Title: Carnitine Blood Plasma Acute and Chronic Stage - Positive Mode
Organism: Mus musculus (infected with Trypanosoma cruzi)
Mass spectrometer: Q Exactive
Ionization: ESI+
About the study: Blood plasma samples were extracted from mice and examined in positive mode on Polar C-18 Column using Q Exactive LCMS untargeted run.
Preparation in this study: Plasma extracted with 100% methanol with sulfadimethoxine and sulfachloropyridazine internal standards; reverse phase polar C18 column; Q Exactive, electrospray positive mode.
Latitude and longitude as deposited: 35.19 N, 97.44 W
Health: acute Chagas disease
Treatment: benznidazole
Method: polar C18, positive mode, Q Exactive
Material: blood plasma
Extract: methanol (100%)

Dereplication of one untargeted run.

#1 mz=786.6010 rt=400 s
60.081   613 [C3H10N+]
71.074   361
86.097   3266 [C5H12N+]
98.985   378
104.107   331
125.000   2210 [C2H6O4P+]
184.073   9999 [C5H15NO4P+]
Annotation: PC 36:2, C44H84NO8P, [M+H]+; phosphatidylcholine by its class-specific fragments. Only the total of carbons and double bonds is known.

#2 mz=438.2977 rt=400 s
55.055   892
56.050   732
57.071   565
58.066   465
69.070   855
81.070   457 [C6H9+]
84.081   2539 [C5H10N+]
98.985   786 [H4O4P+]
155.010   831 [C3H8O5P+]
266.284   9999 [C18H36N+]
284.294   5029 [C18H38NO+]
364.261   665 [C18H39NO4P+ (C3H6O2 lost)]
420.287   3845 [C21H43NO5P+ (H2O lost)]
438.298   7177 [precursor]
Annotation: C21H44NO6P, seen as [M+H]+: LPE O-16:1.

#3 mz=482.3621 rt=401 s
60.081   1165 [C3H10N+]
71.074   371
86.097   2766 [C5H12N+]
98.984   266
104.107   9999 [C5H14NO+]
125.000   1677 [C2H6O4P+]
184.073   1697 [C5H15NO4P+]
482.360   3049 [precursor]
Annotation: LPC O-16:0, C24H52NO6P, [M+H]+ (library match).

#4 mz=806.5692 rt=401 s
60.082   591 [C3H10N+]
71.074   366
86.097   3169 [C5H12N+]
98.985   377
104.107   204
125.000   2086 [C2H6O4P+]
184.073   9999 [C5H15NO4P+]
Annotation: Level 3: PC 38:6 | C46H80NO8P | [M+H]+.

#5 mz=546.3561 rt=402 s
60.081   1628 [C3H10N+]
67.055   207
71.074   684
86.097   5078 [C5H12N+]
98.985   367
104.107   9999 [C5H14NO+]
105.110   351
125.000   2768 [C2H6O4P+]
184.073   9291 [C5H15NO4P+]
487.270   443
528.344   691 [C28H51NO6P+ (H2O lost)]
546.354   3169 [precursor]
Annotation: Level 3: LPC 20:3 | C28H52NO7P | [M+H]+. The chain is known only by its carbons and double bonds.

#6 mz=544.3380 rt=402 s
55.055   243
60.081   520
69.070   363
71.074   376
81.070   206 [C6H9+]
83.086   239 [C6H11+]
86.097   2276 [C5H12N+]
95.086   266 [C7H11+]
104.107   9999 [C5H14NO+]
146.982   1286 [C2H5NaO4P+]
184.073   367
339.289   485
485.264   3523 [C23H43NaO7P+ (C3H9N lost)]
544.337   2514 [precursor]
Annotation: [M+Na]+ of LPC 18:1, C26H52NO7P; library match, given at the level the spectrum supports.

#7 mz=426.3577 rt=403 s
57.034   255
60.081   1071 [C3H10N+]
69.070   231
85.029   9999 [C4H5O2+]
144.102   280
367.284   209
426.357   5600 [precursor]
Annotation: Composition C25H48NO4+; not identified further. Class: Fatty Acyls. (p = 1.00)

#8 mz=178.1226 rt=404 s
58.066   3017 [C3H8N+]
59.074   329
88.022   831
91.055   3796 [C7H7+ (C4H9NO lost)]
119.049   5961 [C8H7O+ (C3H9N lost)]
154.941   141
155.000   138
172.953   184
178.123   9999 [precursor]
Annotation: Composition C11H16NO+; not identified further. Class: Benzene and substituted derivatives. (p = 1.00).
Structure candidates for C11H16NO [M]+, most likely first: (3-formylphenyl)methyl-trimethylazanium, C[N+](C)(C)Cc1cccc(C=O)c1: 0.34; (2-formylphenyl)methyl-trimethylazanium, C[N+](C)(C)Cc1ccccc1C=O: 0.27; trimethyl(phenacyl)azanium, C[N+](C)(C)CC(=O)c1ccccc1: 0.16; (4-formylphenyl)methyl-trimethylazanium, C[N+](C)(C)Cc1ccc(C=O)cc1: 0.04; something else: 0.19

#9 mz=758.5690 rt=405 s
60.082   544 [C3H10N+]
71.074   344
86.097   2900 [C5H12N+]
98.985   292
104.107   260
125.000   2010 [C2H6O4P+]
184.073   9999 [C5H15NO4P+]
Annotation: [M+H]+ of PC 34:2, C42H80NO8P (rule-based lipid annotation).

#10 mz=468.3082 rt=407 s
57.034   352
57.071   1721 [C4H9+]
62.061   1875 [C2H8NO+]
67.055   351
71.086   1038 [C5H11+]
81.071   323
85.102   806 [C6H13+]
95.086   711 [C7H11+]
97.102   307
98.985   273
155.011   301
296.294   1344 [C19H38NO+]
327.289   9999 [C20H39O3+]
407.255   356
Annotation: [M+H]+ of LPE 17:0, C22H46NO7P (rule-based lipid annotation).

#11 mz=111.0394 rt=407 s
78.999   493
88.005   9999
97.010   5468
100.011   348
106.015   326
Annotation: No annotation.

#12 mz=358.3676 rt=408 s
57.071   554 [C4H9+]
70.066   1113
71.086   237 [C5H11+]
85.102   114 [C6H13+]
88.076   1420
102.092   395
106.087   820
314.341   55
340.357   677 [C22H46NO+ (H2O lost)]
358.367   9999 [precursor]
Annotation: Composition C22H48NO2+; not identified further. (p = 1.00)

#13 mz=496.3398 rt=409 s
57.071   296
60.081   1577 [C3H10N+]
71.073   576
86.097   4819 [C5H12N+]
98.984   306
104.107   9467 [C5H14NO+]
125.000   2602 [C2H6O4P+]
184.073   9999 [C5H15NO4P+]
313.273   203
478.329   844 [C24H49NO6P+ (H2O lost)]
496.339   3506 [precursor]
Annotation: LPC 16:0, C24H50NO7P, [M+H]+; lysophosphatidylcholine by its class-specific fragments. Branching and the place of the chain on the backbone are not determined.

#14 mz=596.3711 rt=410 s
60.081   1700 [C3H10N+]
71.074   893
86.097   4836 [C5H12N+]
98.985   513 [H4O4P+]
104.107   9999 [C5H14NO+]
125.000   2888 [C2H6O4P+]
184.073   8949 [C5H15NO4P+]
578.361   460 [C32H53NO6P+ (H2O lost)]
596.370   1827 [precursor]
Annotation: LPC 24:6, C32H54NO7P, [M+H]+; lysophosphatidylcholine by its class-specific fragments.

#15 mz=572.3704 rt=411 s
60.081   1533 [C3H10N+]
71.074   668
86.097   5136 [C5H12N+]
98.984   459 [H4O4P+]
104.107   9779 [C5H14NO+]
125.000   2839 [C2H6O4P+]
184.073   9999 [C5H15NO4P+]
554.361   633 [C30H53NO6P+ (H2O lost)]
572.371   2846 [precursor]
Annotation: Fragments are those of a lysophosphatidylcholine. Mass fits LPC 22:4, C30H54NO7P, as [M+H]+.

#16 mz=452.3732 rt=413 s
55.055   554 [C4H7+]
57.034   294
60.081   1265 [C3H10N+]
67.055   258
69.070   768 [C5H9+]
81.070   326
83.086   335
85.029   9999 [C4H5O2+]
95.086   291
97.101   283
144.102   395
452.373   7319 [precursor]
Annotation: Composition C27H50NO4+; not identified further. Class: Fatty Acyls. (p = 1.00)

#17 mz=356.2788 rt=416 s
57.071   4375 [C4H9+]
89.060   1887
91.055   401 [C7H7+]
93.070   1130 [C7H9+]
95.049   386
103.055   248
121.065   4660 [C8H9O+]
133.086   809
139.075   284
165.091   2336 [C10H13O2+]
209.117   230
227.127   9999 [C12H19O4+]
338.340   502
356.283   280 [precursor]
Annotation: Composition C20H38NO4+; not identified further. (p = 1.00)

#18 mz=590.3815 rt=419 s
60.081   1594 [C3H10N+]
71.074   611
86.097   4775 [C5H12N+]
98.985   341
104.107   9999 [C5H14NO+]
125.000   2934 [C2H6O4P+]
179.143   270
184.073   9096 [C5H15NO4P+]
572.369   636
590.383   3325 [precursor]
Annotation: C30H57NO8P+; most likely C30H56NO8P as [M+H]+. No structure assigned. (p = 0.97).
Structure candidates for C30H56NO8P [M+H]+, most likely first: CCCCCc1oc(CCCCCCCCCCC(=O)OCC(O)COP(=O)([O-])OCC[N+](C)(C)C)c(C)c1C (in silico): 0.14; CCCCCc1oc(CCCCCCCCCCC(=O)OC(CO)COP(=O)([O-])OCC[N+](C)(C)C)c(C)c1C (in silico): 0.06; something else: 0.80

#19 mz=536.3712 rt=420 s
60.082   1528 [C3H10N+]
69.071   272
71.074   668
86.097   4787 [C5H12N+]
98.985   317
104.107   9682 [C5H14NO+]
125.000   2783 [C2H6O4P+]
184.073   9999 [C5H15NO4P+]
518.360   648
536.371   3642 [precursor]
Annotation: Lipid: LPC 19:1 (C27H54NO7P, [M+H]+).

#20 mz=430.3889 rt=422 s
55.055   264
57.071   1319 [C4H9+]
67.055   224
69.070   352
71.086   720 [C5H11+]
73.029   250
81.070   276
83.086   276
85.102   323
95.086   423 [C7H11+]
311.294   9999 [C20H39O2+]
430.389   5629 [precursor]
Annotation: Composition C25H52NO4+; not identified further. Class: Fatty Acyls. (p = 0.93)

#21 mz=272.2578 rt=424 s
57.071   2566 [C4H9+]
62.061   2048 [C2H8NO+]
71.086   1163 [C5H11+]
72.045   2888 [C3H6NO+]
85.102   550 [C6H13+]
90.055   1207 [C3H8NO2+]
100.076   358 [C5H10NO+]
105.980   306
213.940   432
215.957   433
230.891   313
244.263   3203 [C15H34NO+ (CO lost)]
254.248   3144 [C16H32NO+ (H2O lost)]
272.258   9999 [precursor]
Annotation: Lipid: NAE 14:0 (C16H33NO2, [M+H]+).

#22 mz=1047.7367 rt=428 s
86.097   4704 [C5H12N+]
98.984   398
104.107   8842 [C5H14NO+]
125.000   2722 [C2H6O4P+]
184.073   9999 [C5H15NO4P+]
506.360   693 [C26H53NO6P+]
524.370   7904
1047.733   882 [precursor]
Annotation: Composition C52H109N2O14P2+; not identified further. (p = 0.99)

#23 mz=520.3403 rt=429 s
60.082   1153 [C3H10N+]
71.073   321
86.097   4448 [C5H12N+]
98.984   267
104.107   8481 [C5H14NO+]
125.000   2258 [C2H6O4P+]
184.073   9999 [C5H15NO4P+]
502.331   536 [C26H49NO6P+ (H2O lost)]
520.339   2700 [precursor]
Annotation: [M+H]+ of LPC 18:2, C26H50NO7P (rule-based lipid annotation).

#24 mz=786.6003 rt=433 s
60.081   591 [C3H10N+]
71.073   356
86.097   2968 [C5H12N+]
98.984   347
104.107   259
125.000   2156 [C2H6O4P+]
184.073   9999 [C5H15NO4P+]
Annotation: PC 36:2, C44H84NO8P, [M+H]+; phosphatidylcholine by its class-specific fragments.

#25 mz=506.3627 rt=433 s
56.050   318 [C3H6N+]
57.071   757 [C4H9+]
65.039   276
71.074   1431
71.086   509 [C5H11+]
86.097   7724 [C5H12N+]
95.086   350 [C7H11+]
98.985   643 [H4O4P+]
125.000   2230 [C2H6O4P+]
163.015   2071 [C5H8O4P+]
181.026   278
184.073   753 [C5H15NO4P+]
447.286   488
506.360   9999 [precursor]
Annotation: Composition C26H53NO6P+; not identified further. (p = 1.00)

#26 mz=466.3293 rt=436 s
55.055   867 [C4H7+]
56.050   595 [C3H6N+]
57.071   621 [C4H9+]
69.070   687 [C5H9+]
70.066   518 [C4H8N+]
84.081   2101 [C5H10N+]
89.060   508
98.984   598 [H4O4P+]
155.010   924 [C3H8O5P+]
294.315   9999 [C20H40N+]
312.326   4787 [C20H42NO+]
392.291   618
448.318   3132 [C23H47NO5P+ (H2O lost)]
466.329   6723 [precursor]
Annotation: C23H49NO6P+; most likely C23H48NO6P as [M+H]+. No structure assigned. (p = 0.97)

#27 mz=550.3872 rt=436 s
60.081   1692 [C3H10N+]
69.070   201
71.074   669
86.097   5278 [C5H12N+]
98.985   372
104.107   9765 [C5H14NO+]
125.000   3083 [C2H6O4P+]
184.073   9999 [C5H15NO4P+]
532.376   720 [C28H55NO6P+ (H2O lost)]
550.387   3354 [precursor]
Annotation: lysophosphatidylcholine; LPC 20:1; C28H56NO7P; [M+H]+.

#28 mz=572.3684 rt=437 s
55.055   217
60.081   509 [C3H10N+]
69.071   338
71.074   325
81.070   323
83.086   223
86.097   2293 [C5H12N+]
104.107   9999 [C5H14NO+]
146.982   1147 [C2H5NaO4P+]
367.320   258
513.295   3144 [C25H47NaO7P+ (C3H9N lost)]
572.369   2673 [precursor]
Annotation: C28H56NNaO7P+; most likely C28H56NO7P as [M+Na]+. No structure assigned. Class: Glycerophospholipids. (p = 0.99)

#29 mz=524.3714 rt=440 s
57.071   246
60.081   1658 [C3H10N+]
71.074   567
86.097   5219 [C5H12N+]
98.984   329
104.107   9706 [C5H14NO+]
125.000   2859 [C2H6O4P+]
184.073   9999 [C5H15NO4P+]
506.360   759 [C26H53NO6P+ (H2O lost)]
524.371   3608 [precursor]
Annotation: [M+H]+ of LPC 18:0, C26H54NO7P (rule-based lipid annotation). Branching and the place of the chain on the backbone are not determined.

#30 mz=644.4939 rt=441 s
87.044   742 [C4H7O2+]
89.060   9999 [C4H9O2+]
130.087   295
131.070   272 [C6H11O3+]
133.086   6821 [C6H13O3+]
177.112   2981 [C8H17O4+]
221.138   641 [C10H21O5+]
283.018   293
283.174   433
415.254   369 [C18H39O10+]
459.279   3181 [C20H43O11+]
Annotation: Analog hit: Polidocanol | CCCCCCCCCCCCOCCOCCOCCOCCOCCOCCOCCOCCOCCO | [M+NH4]+ | delta +44.0262 | +C2H4O. Formula C32H66O11, [M+NH4]+. Treat the relationship as a lead only.

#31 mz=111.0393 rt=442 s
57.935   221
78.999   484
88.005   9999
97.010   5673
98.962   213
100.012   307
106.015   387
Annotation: No annotation.

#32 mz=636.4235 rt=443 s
60.081   660 [C3H10N+]
71.073   298
86.097   3064 [C5H12N+]
98.984   335
104.107   282
125.000   2210 [C2H6O4P+]
184.073   9999 [C5H15NO4P+]
636.422   654 [precursor]
Annotation: Composition C32H63NO9P+; not identified further. Class: Glycerophospholipids. (p = 0.99)

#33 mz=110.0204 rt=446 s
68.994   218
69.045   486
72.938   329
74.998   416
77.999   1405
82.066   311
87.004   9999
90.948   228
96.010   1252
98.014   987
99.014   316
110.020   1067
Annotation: Unassigned.
